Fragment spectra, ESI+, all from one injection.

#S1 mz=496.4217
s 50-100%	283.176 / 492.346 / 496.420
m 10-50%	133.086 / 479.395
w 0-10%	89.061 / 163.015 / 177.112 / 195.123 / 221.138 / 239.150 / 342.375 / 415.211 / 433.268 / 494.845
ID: Ion C26H58NO7+, likely [M+NH4]+ of C26H54O7; structure open. Likely class: Organooxygen compounds. (p = 0.95). RT = 2.4 min.
Ranked candidates for C26H54O7 [M+NH4]+: 3,6,9,12,15,18-Hexaoxadotriacontan-1-ol, CCCCCCCCCCCCCCOCCOCCOCCOCCOCCOCCO (30%); CCCCCCCCCCCCC(C)OCCOCCOCCOCCOCCOCCO (in silico) (7%); other (63%)
Annotated peaks: 283.176 = C12H27O7+; 479.395 = C26H55O7+ loss of NH3; 496.420 = C26H58NO7+ (precursor)

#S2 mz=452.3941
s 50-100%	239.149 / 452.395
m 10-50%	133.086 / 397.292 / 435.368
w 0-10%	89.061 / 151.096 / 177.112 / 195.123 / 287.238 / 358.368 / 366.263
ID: Ion C24H54NO6+, likely [M+NH4]+ of C24H50O6; structure open. Likely class: Organooxygen compounds. (p = 0.97). RT = 2.4 min.
Ranked candidates for C24H50O6 [M+NH4]+: CCCCCCCCCCCCCCOCCOCCOCCOCCOCCO (43%); CCCCCCCCCCCCC(C)OCCOCCOCCOCCOCCO (in silico) (5%); other (52%)
Annotated peaks: 239.149 = C10H23O6+; 358.368 = C22H48NO2+ loss of C2H6O4; 435.368 = C24H51O6+ loss of NH3; 452.395 = C24H54NO6+ (precursor)

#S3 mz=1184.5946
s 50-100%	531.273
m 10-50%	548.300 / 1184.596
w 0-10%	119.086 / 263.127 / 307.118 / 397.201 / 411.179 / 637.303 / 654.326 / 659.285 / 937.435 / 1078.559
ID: No annotation. RT = 2.6 min

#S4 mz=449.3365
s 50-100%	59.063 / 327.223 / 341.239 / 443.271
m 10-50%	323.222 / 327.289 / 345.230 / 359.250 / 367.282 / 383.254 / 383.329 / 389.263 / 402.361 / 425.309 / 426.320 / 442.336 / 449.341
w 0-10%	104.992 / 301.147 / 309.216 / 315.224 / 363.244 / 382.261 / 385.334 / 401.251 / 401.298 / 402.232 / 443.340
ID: No annotation. RT = 3.1 min

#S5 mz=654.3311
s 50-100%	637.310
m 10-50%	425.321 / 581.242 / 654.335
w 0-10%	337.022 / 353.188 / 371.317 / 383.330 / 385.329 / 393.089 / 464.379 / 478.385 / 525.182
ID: Unknown. RT = 3.4 min

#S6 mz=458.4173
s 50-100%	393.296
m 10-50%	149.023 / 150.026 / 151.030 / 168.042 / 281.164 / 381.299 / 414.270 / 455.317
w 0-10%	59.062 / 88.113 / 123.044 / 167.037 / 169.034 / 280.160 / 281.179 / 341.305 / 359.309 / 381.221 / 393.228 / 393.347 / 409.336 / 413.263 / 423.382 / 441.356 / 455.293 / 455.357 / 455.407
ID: No confident match or formula. RT = 3.5 min

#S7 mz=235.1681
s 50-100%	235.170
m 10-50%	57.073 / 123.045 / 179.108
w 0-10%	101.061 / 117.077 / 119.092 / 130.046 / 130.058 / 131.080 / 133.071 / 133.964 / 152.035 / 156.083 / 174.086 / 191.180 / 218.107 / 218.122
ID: Ion C15H23O2+, likely [M+H]+ of C15H22O2; structure open. (p = 0.93). RT = 3.5 min.
Ranked candidates for C15H22O2 [M+H]+: 3,5-Ditert-butyl-4-hydroxybenzaldehyde, CC(C)(C)c1cc(C=O)cc(C(C)(C)C)c1O (17%); 3,5-Di-tert-butylsalicylaldehyde, CC(C)(C)c1cc(C=O)c(O)c(C(C)(C)C)c1 (17%); 3,5-Di-tert-butylbenzoic acid, CC(C)(C)c1cc(C(=O)O)cc(C(C)(C)C)c1 (3%); other (63%)
Annotated peaks: 101.061 = C5H9O2+; 123.045 = C7H7O2+; 179.108 = C11H15O2+ loss of C4H8; 191.180 = C14H23+ loss of CO2; 235.170 = C15H23O2+ (precursor)

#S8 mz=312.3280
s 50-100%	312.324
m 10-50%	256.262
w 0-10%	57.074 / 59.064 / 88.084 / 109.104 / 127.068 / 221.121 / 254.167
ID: No confident match or formula. RT = 3.7 min

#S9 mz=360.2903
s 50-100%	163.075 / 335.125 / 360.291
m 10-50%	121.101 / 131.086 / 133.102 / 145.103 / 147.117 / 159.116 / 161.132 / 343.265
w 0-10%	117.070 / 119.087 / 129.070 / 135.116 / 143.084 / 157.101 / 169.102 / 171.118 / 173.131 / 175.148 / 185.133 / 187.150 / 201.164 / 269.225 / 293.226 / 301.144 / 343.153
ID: The ion is C23H38NO2+. (p = 0.97). RT = 3.8 min.
Annotated peaks: 117.070 = C9H9+; 121.101 = C9H13+; 129.070 = C10H9+; 131.086 = C10H11+; 133.102 = C10H13+; 135.116 = C10H15+; 147.117 = C11H15+; 157.101 = C12H13+; 159.116 = C12H15+; 161.132 = C12H17+; 163.075 = C10H11O2+; 169.102 = C13H13+; 171.118 = C13H15+; 175.148 = C13H19+; 185.133 = C14H17+; 201.164 = C15H21+; 293.226 = C22H29+ loss of CH9NO2; 343.265 = C23H35O2+ loss of NH3; 360.291 = C23H38NO2+ (precursor)

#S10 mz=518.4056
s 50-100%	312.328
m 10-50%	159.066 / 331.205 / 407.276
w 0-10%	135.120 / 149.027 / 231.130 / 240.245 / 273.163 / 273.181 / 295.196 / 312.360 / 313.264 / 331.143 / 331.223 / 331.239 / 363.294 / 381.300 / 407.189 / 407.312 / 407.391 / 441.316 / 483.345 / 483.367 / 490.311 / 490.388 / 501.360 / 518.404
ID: Not annotated. RT = 3.9 min

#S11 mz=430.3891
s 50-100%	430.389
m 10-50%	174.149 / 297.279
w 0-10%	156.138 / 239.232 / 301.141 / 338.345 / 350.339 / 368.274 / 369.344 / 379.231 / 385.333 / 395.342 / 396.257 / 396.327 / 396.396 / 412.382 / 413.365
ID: The ion is C25H52NO4+. Likely class: Fatty Acyls. (p = 1.00). RT = 4.0 min.
Annotated peaks: 156.138 = C9H18NO+; 174.149 = C9H20NO2+; 297.279 = C19H37O2+; 338.345 = C22H44NO+ loss of C3H8O3; 385.333 = C23H45O4+ loss of C2H7N; 412.382 = C25H50NO3+ loss of H2O; 413.365 = C25H49O4+ loss of NH3; 430.389 = C25H52NO4+ (precursor)

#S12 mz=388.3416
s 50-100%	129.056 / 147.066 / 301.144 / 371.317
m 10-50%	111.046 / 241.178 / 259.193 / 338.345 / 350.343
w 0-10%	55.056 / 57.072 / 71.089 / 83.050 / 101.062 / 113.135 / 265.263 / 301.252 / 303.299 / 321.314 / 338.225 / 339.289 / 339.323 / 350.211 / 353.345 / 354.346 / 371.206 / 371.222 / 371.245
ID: Ion C22H46NO4+, likely [M+NH4]+ of C22H42O4; structure open. Likely class: Fatty Acyls. (p = 0.97). RT = 4.2 min.
Ranked candidates for C22H42O4 [M+NH4]+: Di(2-ethylhexyl) adipate, CCCCC(CC)COC(=O)CCCCC(=O)OCC(CC)CCCC (46%); Dioctyl adipate, CCCCCCCCOC(=O)CCCCC(=O)OCCCCCCCC (25%); other (29%)
Annotated peaks: 129.056 = C6H9O3+; 147.066 = C6H11O4+; 259.193 = C14H27O4+; 371.317 = C22H43O4+ loss of NH3

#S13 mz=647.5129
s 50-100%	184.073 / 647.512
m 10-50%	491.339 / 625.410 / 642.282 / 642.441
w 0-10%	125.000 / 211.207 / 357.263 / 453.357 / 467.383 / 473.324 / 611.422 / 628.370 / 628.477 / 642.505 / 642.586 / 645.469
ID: [M+H]+ of SM 30:1;O2, C35H71N2O6P (rule-based lipid annotation). RT = 4.3 min.
Annotated peaks: 184.073 = C5H15NO4P+; 647.512 = C35H72N2O6P+ (precursor)

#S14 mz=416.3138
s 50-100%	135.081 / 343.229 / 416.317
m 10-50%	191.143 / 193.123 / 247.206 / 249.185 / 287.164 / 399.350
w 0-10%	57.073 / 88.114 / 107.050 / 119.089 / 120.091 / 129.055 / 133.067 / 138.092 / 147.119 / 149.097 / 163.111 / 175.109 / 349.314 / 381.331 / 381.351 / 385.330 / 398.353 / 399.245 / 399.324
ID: The ion is C26H42NO3+. Likely class: Benzene and substituted derivatives. (p = 0.93). RT = 4.3 min.
Ranked candidates for C26H38O3 [M+NH4]+: CC(C)(C)c1ccc(OCCCOCCCOc2ccc(C(C)(C)C)cc2)cc1 (in silico) (11%); other (89%)
Annotated peaks: 135.081 = C9H11O+; 149.097 = C10H13O+; 191.143 = C13H19O+; 193.123 = C12H17O2+; 247.206 = C17H27O+; 249.185 = C16H25O2+; 287.164 = C18H23O3+; 343.229 = C22H31O3+ loss of C4H11N; 416.317 = C26H42NO3+ (precursor)

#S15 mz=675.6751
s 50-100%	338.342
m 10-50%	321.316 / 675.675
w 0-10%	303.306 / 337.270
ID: The ion is C44H87N2O2+. Likely class: Fatty Acyls. (p = 0.98). RT = 4.4 min.
Annotated peaks: 303.306 = C22H39+; 321.316 = C22H41O+; 338.342 = C22H44NO+; 675.675 = C44H87N2O2+ (precursor)

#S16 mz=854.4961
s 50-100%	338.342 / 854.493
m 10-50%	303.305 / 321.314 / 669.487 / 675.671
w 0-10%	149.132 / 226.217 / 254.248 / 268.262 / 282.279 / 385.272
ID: Fragments are those of a phosphatidylserine. Mass fits PS 42:11, C48H72NO10P, as [M+H]+. RT = 4.4 min.
Annotated peaks: 303.305 = C22H39+; 321.314 = C22H41O+; 338.342 = C22H44NO+; 854.493 = C48H73NO10P+ (precursor)

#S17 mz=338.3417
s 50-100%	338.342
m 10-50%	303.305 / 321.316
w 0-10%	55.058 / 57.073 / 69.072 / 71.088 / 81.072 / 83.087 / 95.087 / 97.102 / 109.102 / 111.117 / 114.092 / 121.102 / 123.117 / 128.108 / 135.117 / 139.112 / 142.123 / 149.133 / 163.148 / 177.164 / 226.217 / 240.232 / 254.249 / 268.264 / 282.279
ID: The ion is C22H44NO+. Likely class: Fatty Acyls. (p = 1.00). RT = 4.5 min.
Annotated peaks: 95.087 = C7H11+; 97.102 = C7H13+; 109.102 = C8H13+; 111.117 = C8H15+; 114.092 = C6H12NO+; 121.102 = C9H13+; 123.117 = C9H15+; 128.108 = C7H14NO+; 135.117 = C10H15+; 139.112 = C9H15O+; 142.123 = C8H16NO+; 149.133 = C11H17+; 163.148 = C12H19+; 177.164 = C13H21+; 226.217 = C14H28NO+; 240.232 = C15H30NO+ loss of C7H14; 254.249 = C16H32NO+ loss of C6H12; 268.264 = C17H34NO+ loss of C5H10; 282.279 = C18H36NO+ loss of C4H8; 303.305 = C22H39+ loss of H2O + NH3; 321.316 = C22H41O+ loss of NH3; 338.342 = C22H44NO+ (precursor)

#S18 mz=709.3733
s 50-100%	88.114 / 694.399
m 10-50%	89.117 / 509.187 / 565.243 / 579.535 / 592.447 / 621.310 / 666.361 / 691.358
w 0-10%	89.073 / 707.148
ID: Unassigned. RT = 4.7 min

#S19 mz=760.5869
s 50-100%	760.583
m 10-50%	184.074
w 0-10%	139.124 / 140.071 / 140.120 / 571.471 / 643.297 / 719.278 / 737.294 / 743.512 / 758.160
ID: Level 3: PC 34:1 | C42H82NO8P | [M+H]+. RT = 4.8 min.
Annotated peaks: 184.074 = C5H15NO4P+; 760.583 = C42H83NO8P+ (precursor)

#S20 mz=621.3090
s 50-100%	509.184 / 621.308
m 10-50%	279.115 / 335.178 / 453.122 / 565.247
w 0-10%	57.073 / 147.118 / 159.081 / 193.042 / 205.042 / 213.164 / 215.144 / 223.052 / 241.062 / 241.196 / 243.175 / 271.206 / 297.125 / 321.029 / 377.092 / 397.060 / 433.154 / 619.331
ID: Ion C33H51O7P2+, likely [M+H]+ of C33H50O7P2; structure open. Likely class: Benzene and substituted derivatives. (p = 0.94). RT = 4.8 min.
Ranked candidates for C33H50O7P2 [M+H]+: CC(C)(C)c1ccc(OP2OCC3(CO2)COP(=O)(Oc2ccc(C(C)(C)C)cc2C(C)(C)C)OC3)c(C(C)(C)C)c1 (30%); CC(C)(C)c1ccc(OP2(=O)OCC3(CO2)COP(=O)(c2ccc(C(C)(C)C)cc2C(C)(C)C)OC3)c(C(C)(C)C)c1 (in silico) (4%); other (66%)
Annotated peaks: 215.144 = C15H19O+; 223.052 = C11H12O3P+; 271.206 = C19H27O+; 279.115 = C15H20O3P+; 397.060 = C17H19O7P2+; 433.154 = C19H31O7P2+; 453.122 = C21H27O7P2+; 509.184 = C25H35O7P2+; 565.247 = C29H43O7P2+ loss of C4H8; 621.308 = C33H51O7P2+ (precursor)

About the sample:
Organism or sample type: Mus musculus
Run details: time: 1 year old; method: QTOF positive mode; sex: male; material: retinal tissue
Title: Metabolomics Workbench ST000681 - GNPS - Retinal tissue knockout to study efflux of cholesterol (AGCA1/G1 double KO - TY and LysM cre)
